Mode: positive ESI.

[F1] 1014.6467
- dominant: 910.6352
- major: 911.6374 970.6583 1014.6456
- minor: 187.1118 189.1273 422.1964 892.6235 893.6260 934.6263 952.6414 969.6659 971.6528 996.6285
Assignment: Unassigned. Elutes at 5.7 min.

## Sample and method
Organism: Streptomyces sp.
Mass spectrometer: Q Exactive
Sample: extract: methanol; time: 14 days; medium: ISP-2 agar; material: culture extract; method: C18 reversed phase, positive mode DDA, Q Exactive
Title: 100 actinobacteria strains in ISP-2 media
